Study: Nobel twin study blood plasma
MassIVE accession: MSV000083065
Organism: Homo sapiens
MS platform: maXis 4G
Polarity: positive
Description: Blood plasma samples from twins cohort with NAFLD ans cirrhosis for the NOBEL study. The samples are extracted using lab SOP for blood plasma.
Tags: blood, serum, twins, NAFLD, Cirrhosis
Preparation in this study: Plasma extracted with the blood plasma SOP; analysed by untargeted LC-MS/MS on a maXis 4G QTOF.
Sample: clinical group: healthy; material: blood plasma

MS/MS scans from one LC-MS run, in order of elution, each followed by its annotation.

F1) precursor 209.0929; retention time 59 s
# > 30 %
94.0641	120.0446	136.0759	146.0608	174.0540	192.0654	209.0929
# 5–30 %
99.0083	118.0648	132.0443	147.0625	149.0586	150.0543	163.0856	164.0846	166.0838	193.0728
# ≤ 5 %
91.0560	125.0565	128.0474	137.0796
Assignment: [M+H]+ of C10H12N2O3: Kynurenine, Nc1ccccc1C(=O)CC(N)C(=O)O. Class: Organooxygen compounds. Confidence 0.95.
Peak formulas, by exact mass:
- m/z 209.0929 C10H13N2O3+ precursor
- m/z 193.0728 C10H11NO3+•
- m/z 192.0654 C10H10NO3+ (NH3 lost)
- m/z 150.0543 C8H8NO2+ (C2H5NO lost)
- m/z 146.0608 C9H8NO+ (CH5NO2 lost)
- m/z 136.0759 C8H10NO+ from *CC(=O)c1ccccc1N
- m/z 132.0443 C8H6NO+ (C2H7NO2 lost)
- m/z 120.0446 C7H6NO+ from *C(=O)c1ccccc1N
- m/z 118.0648 C8H8N+ (C2H5NO3 lost)
- m/z 99.0083 C4H3O3+ (C6H10N2 lost)
Candidates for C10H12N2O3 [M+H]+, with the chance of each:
- Kynurenine, Nc1ccccc1C(=O)CC(N)C(=O)O, p=0.95
- none of these, p=0.05

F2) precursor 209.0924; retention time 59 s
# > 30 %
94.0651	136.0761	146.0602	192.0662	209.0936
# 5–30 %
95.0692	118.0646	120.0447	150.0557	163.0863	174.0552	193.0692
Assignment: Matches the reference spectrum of Kynurenine. Formula C10H12N2O3, ion [M+H]+, structure Nc1ccccc1C(=O)CC(N)C(=O)O. Belongs to Organic oxygen compounds > Organooxygen compounds.
Peak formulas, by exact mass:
- m/z 209.0936 C10H13N2O3+ precursor
- m/z 192.0662 C10H10NO3+ (NH3 lost)
- m/z 174.0552 C10H8NO2+ (H2O + NH3 lost)
- m/z 163.0863 C9H11N2O+ (CH2O2 lost)
- m/z 150.0557 C8H8NO2+ (C2H5NO lost)
- m/z 146.0602 C9H8NO+ (CH5NO2 lost)
- m/z 136.0761 C8H10NO+ from *CC(=O)c1ccccc1N
- m/z 120.0447 C7H6NO+ from *C(=O)c1ccccc1N
- m/z 118.0646 C8H8N+ (C2H5NO3 lost)
- m/z 94.0651 C6H8N+ from *c1ccccc1N

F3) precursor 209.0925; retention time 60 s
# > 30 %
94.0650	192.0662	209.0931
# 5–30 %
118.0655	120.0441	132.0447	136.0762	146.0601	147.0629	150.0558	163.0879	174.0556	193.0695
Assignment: [M+H]+ of Kynurenine (C10H12N2O3); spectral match. Nc1ccccc1C(=O)CC(N)C(=O)O.
Peak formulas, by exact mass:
- m/z 209.0931 C10H13N2O3+ precursor
- m/z 192.0662 C10H10NO3+ (NH3 lost)
- m/z 174.0556 C10H8NO2+ (H2O + NH3 lost)
- m/z 150.0558 C8H8NO2+ (C2H5NO lost)
- m/z 146.0601 C9H8NO+ (CH5NO2 lost)
- m/z 136.0762 C8H10NO+ from *CC(=O)c1ccccc1N
- m/z 132.0447 C8H6NO+ (C2H7NO2 lost)
- m/z 120.0441 C7H6NO+ from *C(=O)c1ccccc1N
- m/z 118.0655 C8H8N+ (C2H5NO3 lost)
- m/z 94.0650 C6H8N+ from *c1ccccc1N

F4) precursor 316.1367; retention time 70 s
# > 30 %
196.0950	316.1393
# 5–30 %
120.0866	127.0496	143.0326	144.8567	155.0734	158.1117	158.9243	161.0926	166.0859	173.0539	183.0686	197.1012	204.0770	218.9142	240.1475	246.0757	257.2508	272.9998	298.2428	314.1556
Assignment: Unknown.

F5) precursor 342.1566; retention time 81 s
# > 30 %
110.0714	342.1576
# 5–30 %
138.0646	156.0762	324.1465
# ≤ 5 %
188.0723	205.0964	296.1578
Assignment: The ion is C17H20N5O3+. Class: Carboxylic acids and derivatives. Confidence 1.00.
Peak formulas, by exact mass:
- m/z 342.1576 C17H20N5O3+ precursor
- m/z 324.1465 C17H18N5O2+ (H2O lost)
- m/z 156.0762 C6H10N3O2+ (C11H10N2O lost)
- m/z 110.0714 C5H8N3+

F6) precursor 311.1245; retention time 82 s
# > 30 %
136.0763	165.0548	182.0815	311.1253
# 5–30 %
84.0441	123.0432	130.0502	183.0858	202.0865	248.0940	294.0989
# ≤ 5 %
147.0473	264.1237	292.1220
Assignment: Level 3: C14H18N2O6 | [M+H]+ | Glutamyltyrosine or isomer | NC(CCC(=O)NC(Cc1ccc(O)cc1)C(=O)O)C(=O)O. (Carboxylic acids and derivatives).
Peak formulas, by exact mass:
- m/z 311.1253 C14H19N2O6+ precursor
- m/z 202.0865 C12H12NO2+ (C2H7NO4 lost)
- m/z 182.0815 C9H12NO3+ (C5H7NO3 lost)
- m/z 165.0548 C9H9O3+ (C5H10N2O3 lost)
- m/z 136.0763 C8H10NO+ (C6H9NO5 lost)
- m/z 130.0502 C5H8NO3+ (C9H11NO3 lost)
- m/z 123.0432 C7H7O2+ (C7H12N2O4 lost)
- m/z 84.0441 C4H6NO+

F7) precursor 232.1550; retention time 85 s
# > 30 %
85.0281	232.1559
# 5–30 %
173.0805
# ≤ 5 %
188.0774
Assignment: The ion is C11H22NO4+. Class: Fatty Acyls. Confidence 1.00.
Peak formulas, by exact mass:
- m/z 232.1559 C11H22NO4+ precursor
- m/z 173.0805 C8H13O4+ (C3H9N lost)
- m/z 85.0281 C4H5O2+ (C7H17NO2 lost)

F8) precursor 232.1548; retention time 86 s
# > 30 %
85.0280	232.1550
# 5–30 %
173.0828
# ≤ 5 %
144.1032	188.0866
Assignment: Lipid CAR 4:0 (C11H21NO4, [M+H]+), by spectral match. Branching and the place of the chain on the backbone are not determined. Compound class: acylcarnitine.
Peak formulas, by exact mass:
- m/z 232.1550 C11H22NO4+ precursor
- m/z 85.0280 C4H5O2+ (C7H17NO2 lost)

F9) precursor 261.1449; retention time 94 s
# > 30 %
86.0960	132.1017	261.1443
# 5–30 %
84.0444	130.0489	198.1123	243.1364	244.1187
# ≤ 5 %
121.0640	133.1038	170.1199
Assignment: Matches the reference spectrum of gamma-Glutamylleucine. Formula C11H20N2O5, ion [M+H]+, structure CC(C)CC(N=C(O)CCC(N)C(=O)O)C(=O)O. Isomers are not excluded.
Peak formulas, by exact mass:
- m/z 261.1443 C11H21N2O5+ precursor
- m/z 244.1187 C11H18NO5+ (NH3 lost)
- m/z 198.1123 C10H16NO3+ (CH5NO2 lost)
- m/z 132.1017 C6H14NO2+ (C5H7NO3 lost)
- m/z 86.0960 C5H12N+ (C6H9NO5 lost)
- m/z 84.0444 C4H6NO+ (C7H15NO4 lost)

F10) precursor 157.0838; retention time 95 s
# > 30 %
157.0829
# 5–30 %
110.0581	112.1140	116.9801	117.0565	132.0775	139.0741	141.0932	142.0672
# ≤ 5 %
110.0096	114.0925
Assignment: No confident match or formula.

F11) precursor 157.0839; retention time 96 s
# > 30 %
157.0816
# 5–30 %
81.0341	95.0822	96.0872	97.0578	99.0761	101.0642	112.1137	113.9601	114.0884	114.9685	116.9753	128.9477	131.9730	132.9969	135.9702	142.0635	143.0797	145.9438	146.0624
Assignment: Not annotated.

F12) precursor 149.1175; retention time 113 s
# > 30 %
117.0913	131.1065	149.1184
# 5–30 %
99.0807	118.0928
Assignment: Ion C7H17O3+, likely [M+H]+ of C7H16O3; structure open. Confidence 0.99.
Peak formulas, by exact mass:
- m/z 149.1184 C7H17O3+ precursor
- m/z 131.1065 C7H15O2+ (H2O lost)
- m/z 117.0913 C6H13O2+ (CH4O lost)
- m/z 99.0807 C6H11O+ (CH6O2 lost)

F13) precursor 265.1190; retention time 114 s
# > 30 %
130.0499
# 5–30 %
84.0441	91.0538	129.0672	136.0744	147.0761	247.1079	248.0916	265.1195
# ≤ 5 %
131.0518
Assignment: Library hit: Phenylacetylglutamine; C13H16N2O4; [M+H]+; NC(=O)CCC(NC(=O)Cc1ccccc1)C(=O)O. No standard was run, so an isomer is possible. (Organic acids and derivatives / Carboxylic acids and derivatives).
Peak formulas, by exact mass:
- m/z 265.1195 C13H17N2O4+ precursor
- m/z 248.0916 C13H14NO4+ (NH3 lost)
- m/z 247.1079 C13H15N2O3+ (H2O lost)
- m/z 147.0761 C5H11N2O3+ from *NC(CCC(N)=O)C(=O)O
- m/z 130.0499 C5H8NO3+ from *C(CCC(N)=O)C(=O)O
- m/z 91.0538 C7H7+ benzyl/tropylium
- m/z 84.0441 C4H6NO+ (C9H11NO3 lost)

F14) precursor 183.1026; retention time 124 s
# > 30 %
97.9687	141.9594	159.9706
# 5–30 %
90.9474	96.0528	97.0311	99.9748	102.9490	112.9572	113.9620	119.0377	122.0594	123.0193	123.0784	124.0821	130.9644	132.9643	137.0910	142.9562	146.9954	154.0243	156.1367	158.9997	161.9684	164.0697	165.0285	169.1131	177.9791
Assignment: No annotation.

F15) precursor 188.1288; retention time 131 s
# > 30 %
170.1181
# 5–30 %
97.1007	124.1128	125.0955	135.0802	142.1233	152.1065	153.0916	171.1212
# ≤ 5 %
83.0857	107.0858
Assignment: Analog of Azelaic acid (O=C(O)CCCCCCCC(=O)O); mass difference -0.9840, +HN -O. 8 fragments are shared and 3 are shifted. That gives C9H17NO3 ([M+H]+). Probably O replaced by NH (such as acid to amide); the site is not known. Treat the relationship as a lead only.
Peak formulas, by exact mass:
- m/z 170.1181 C9H16NO2+ (H2O lost)
- m/z 153.0916 C9H13O2+ (H2O + NH3 lost)
- m/z 152.1065 C9H14NO+ (2 H2O lost)
- m/z 142.1233 C8H16NO+ (CH2O2 lost)
- m/z 135.0802 C9H11O+ (2 H2O + NH3 lost)
- m/z 125.0955 C8H13O+ (CH5NO2 lost)
- m/z 124.1128 C8H14N+ (CH2O2 + H2O lost)
- m/z 107.0858 C8H11+ (CH7NO3 lost)
- m/z 97.1007 C7H13+ (C2H5NO3 lost)
- m/z 83.0857 C6H11+ (C3H7NO3 lost)

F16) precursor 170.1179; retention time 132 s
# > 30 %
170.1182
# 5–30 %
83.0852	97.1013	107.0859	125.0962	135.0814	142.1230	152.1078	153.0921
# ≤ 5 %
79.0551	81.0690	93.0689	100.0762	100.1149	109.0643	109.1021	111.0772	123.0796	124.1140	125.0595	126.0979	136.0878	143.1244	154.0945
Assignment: The ion is C9H16NO2+. Confidence 1.00.
Peak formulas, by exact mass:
- m/z 170.1182 C9H16NO2+ precursor
- m/z 153.0921 C9H13O2+ (NH3 lost)
- m/z 152.1078 C9H14NO+ (H2O lost)
- m/z 142.1230 C8H16NO+ (CO lost)
- m/z 135.0814 C9H11O+ (H2O + NH3 lost)
- m/z 125.0962 C8H13O+ (CH3NO lost)
- m/z 125.0595 C7H9O2+ (C2H7N lost)
- m/z 123.0796 C8H11O+ (CH5NO lost)
- m/z 109.1021 C8H13+ (CH3NO2 lost)
- m/z 109.0643 C7H9O+ (C2H7NO lost)
- m/z 107.0859 C8H11+ (CH5NO2 lost)
- m/z 100.0762 C5H10NO+ (C4H6O lost)
- m/z 97.1013 C7H13+ (C2H3NO2 lost)
- m/z 83.0852 C6H11+ (C3H5NO2 lost)
- m/z 81.0690 C6H9+ (C3H7NO2 lost)
- m/z 79.0551 C6H7+ (C3H9NO2 lost)

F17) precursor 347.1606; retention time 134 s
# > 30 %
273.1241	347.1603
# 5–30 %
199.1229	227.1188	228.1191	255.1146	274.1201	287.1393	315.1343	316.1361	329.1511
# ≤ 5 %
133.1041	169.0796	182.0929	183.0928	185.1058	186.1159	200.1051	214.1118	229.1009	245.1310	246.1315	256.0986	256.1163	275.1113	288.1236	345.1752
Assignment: Ion C18H23N2O5+, likely [M+H]+ of C18H22N2O5; structure open. Confidence 0.91.
Peak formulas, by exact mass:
- m/z 347.1603 C18H23N2O5+ precursor
- m/z 329.1511 C18H21N2O4+ (H2O lost)
- m/z 315.1343 C17H19N2O4+ (CH4O lost)
- m/z 288.1236 C16H18NO4+ (C2H5NO lost)
- m/z 287.1393 C16H19N2O3+ (C2H4O2 lost)
- m/z 274.1201 C16H18O4+•
- m/z 273.1241 C15H17N2O3+ (C3H6O2 lost)
- m/z 227.1188 C14H15N2O+ (C4H8O4 lost)
- m/z 199.1229 C13H15N2+ (C5H8O5 lost)
- m/z 183.0928 C12H11N2+ (C6H12O5 lost)

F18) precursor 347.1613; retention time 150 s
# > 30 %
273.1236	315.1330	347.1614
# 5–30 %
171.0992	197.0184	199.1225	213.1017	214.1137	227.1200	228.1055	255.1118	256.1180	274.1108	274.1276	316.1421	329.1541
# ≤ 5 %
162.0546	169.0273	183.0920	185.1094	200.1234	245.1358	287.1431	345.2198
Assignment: Ion C18H23N2O5+, likely [M+H]+ of C18H22N2O5; structure open. Confidence 0.92.
Peak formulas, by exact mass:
- m/z 347.1614 C18H23N2O5+ precursor
- m/z 316.1421 C17H20N2O4+•
- m/z 315.1330 C17H19N2O4+ (CH4O lost)
- m/z 274.1108 C18H14N2O+•
- m/z 273.1236 C15H17N2O3+ (C3H6O2 lost)
- m/z 213.1017 C13H13N2O+ (C5H10O4 lost)
- m/z 199.1225 C13H15N2+ (C5H8O5 lost)
- m/z 183.0920 C12H11N2+ (C6H12O5 lost)
- m/z 162.0546 C9H8NO2+ (C9H15NO3 lost)

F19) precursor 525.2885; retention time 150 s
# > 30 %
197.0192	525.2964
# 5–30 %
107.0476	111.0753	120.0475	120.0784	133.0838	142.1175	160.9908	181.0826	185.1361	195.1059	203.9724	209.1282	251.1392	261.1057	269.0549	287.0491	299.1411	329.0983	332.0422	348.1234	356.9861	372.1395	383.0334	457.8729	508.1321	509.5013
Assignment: Unknown.

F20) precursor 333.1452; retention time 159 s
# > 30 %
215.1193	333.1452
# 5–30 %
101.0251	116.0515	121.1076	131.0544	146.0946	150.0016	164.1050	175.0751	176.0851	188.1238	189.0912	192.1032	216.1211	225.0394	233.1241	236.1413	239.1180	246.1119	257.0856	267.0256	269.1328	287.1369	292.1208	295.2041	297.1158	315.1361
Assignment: No confident match or formula.

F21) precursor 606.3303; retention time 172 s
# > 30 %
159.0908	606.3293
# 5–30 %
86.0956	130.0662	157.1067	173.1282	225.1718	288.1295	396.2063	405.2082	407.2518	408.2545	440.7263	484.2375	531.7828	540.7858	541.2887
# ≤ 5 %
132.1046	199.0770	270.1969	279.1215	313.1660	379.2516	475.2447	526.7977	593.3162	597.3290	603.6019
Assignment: Unknown.

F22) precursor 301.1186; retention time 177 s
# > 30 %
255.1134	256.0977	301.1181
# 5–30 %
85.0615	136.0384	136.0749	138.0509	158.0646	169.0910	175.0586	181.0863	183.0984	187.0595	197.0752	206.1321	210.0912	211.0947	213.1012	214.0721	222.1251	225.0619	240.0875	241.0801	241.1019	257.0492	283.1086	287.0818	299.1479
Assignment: The ion is C16H17N2O4+. Confidence 0.99.
Peak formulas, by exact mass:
- m/z 301.1181 C16H17N2O4+ precursor
- m/z 283.1086 C16H15N2O3+ (H2O lost)
- m/z 256.0977 C15H14NO3+ (CH3NO lost)
- m/z 255.1134 C15H15N2O2+ (CH2O2 lost)
- m/z 210.0912 C14H12NO+ (C2H5NO3 lost)
- m/z 181.0863 C10H13O3+ (C6H4N2O lost)
- m/z 136.0749 C8H10NO+ (C8H7NO3 lost)
